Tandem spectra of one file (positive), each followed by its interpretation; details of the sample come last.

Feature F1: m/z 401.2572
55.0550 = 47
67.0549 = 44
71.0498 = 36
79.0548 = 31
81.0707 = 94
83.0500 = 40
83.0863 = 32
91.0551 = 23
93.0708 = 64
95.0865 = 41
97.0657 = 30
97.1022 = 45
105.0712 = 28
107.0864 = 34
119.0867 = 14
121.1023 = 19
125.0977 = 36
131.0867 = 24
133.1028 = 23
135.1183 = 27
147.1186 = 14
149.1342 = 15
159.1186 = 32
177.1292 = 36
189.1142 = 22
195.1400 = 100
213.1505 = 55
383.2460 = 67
Composition C21H37O7+; not identified further. Retention time: 5.4 min.
Peak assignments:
- 383.2460 C21H35O6+ (H2O lost)
- 213.1505 C12H21O3+ (C9H16O4 lost)
- 195.1400 C12H19O2+
- 189.1142 C9H17O4+
- 177.1292 C12H17O+
- 159.1186 C12H15+
- 149.1342 C11H17+
- 147.1186 C11H15+
- 135.1183 C10H15+
- 133.1028 C10H13+
- 131.0867 C10H11+
- 125.0977 C8H13O+
- 121.1023 C9H13+
- 119.0867 C9H11+
- 107.0864 C8H11+
- 105.0712 C8H9+
- 97.1022 C7H13+
- 97.0657 C6H9O+
- 95.0865 C7H11+
- 93.0708 C7H9+
- 91.0551 C7H7+
- 83.0863 C6H11+
- 83.0500 C5H7O+
- 81.0707 C6H9+
- 79.0548 C6H7+
- 71.0498 C4H7O+
- 67.0549 C5H7+
- 55.0550 C4H7+

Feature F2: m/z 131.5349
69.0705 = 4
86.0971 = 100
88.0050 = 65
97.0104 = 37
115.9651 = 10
No confident match or formula. Retention time: 6.4 min.

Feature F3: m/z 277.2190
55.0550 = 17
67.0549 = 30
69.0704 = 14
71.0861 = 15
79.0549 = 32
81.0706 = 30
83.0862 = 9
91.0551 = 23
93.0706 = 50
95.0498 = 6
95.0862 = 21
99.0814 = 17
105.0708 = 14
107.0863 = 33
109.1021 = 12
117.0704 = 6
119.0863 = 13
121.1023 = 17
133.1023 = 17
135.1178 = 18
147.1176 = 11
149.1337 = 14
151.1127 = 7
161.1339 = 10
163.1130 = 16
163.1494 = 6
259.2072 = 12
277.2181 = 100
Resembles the [M+H]+ spectrum of FA 18:3;O (m/z 295.2268); the precursor differs by -H2O. Ion formula C18H29O2+. Reads as water lost: an anhydro form, or an in-source dehydration ion of the same compound. Treat the relationship as a lead only. Retention time: 6.7 min.
Peak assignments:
- 277.2181 precursor
- 259.2072 C18H27O+ (H2O lost)
- 163.1130 C11H15O+ (C7H14O lost)
- 161.1339 C12H17+ (C6H12O2 lost)
- 151.1127 C10H15O+ (C8H14O lost)
- 149.1337 C11H17+ (C7H12O2 lost)
- 147.1176 C11H15+ (C7H14O2 lost)
- 135.1178 C10H15+ (C8H14O2 lost)
- 133.1023 C10H13+ (C8H16O2 lost)
- 121.1023 C9H13+ (C9H16O2 lost)
- 119.0863 C9H11+ (C9H18O2 lost)
- 109.1021 C8H13+ (C10H16O2 lost)
- 107.0863 C8H11+ (C10H18O2 lost)
- 105.0708 C8H9+ (C10H20O2 lost)
- 99.0814 C6H11O+ (C12H18O lost)
- 95.0862 C7H11+ (C11H18O2 lost)
- 95.0498 C6H7O+ (C12H22O lost)
- 93.0706 C7H9+ (C11H20O2 lost)
- 91.0551 C7H7+ (C11H22O2 lost)
- 83.0862 C6H11+ (C12H18O2 lost)
- 81.0706 C6H9+ (C12H20O2 lost)
- 79.0549 C6H7+ (C12H22O2 lost)
- 71.0861 C5H11+
- 69.0704 C5H9+
- 67.0549 C5H7+
- 55.0550 C4H7+

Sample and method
Organism: Mus musculus
MS platform: Q Exactive
Project: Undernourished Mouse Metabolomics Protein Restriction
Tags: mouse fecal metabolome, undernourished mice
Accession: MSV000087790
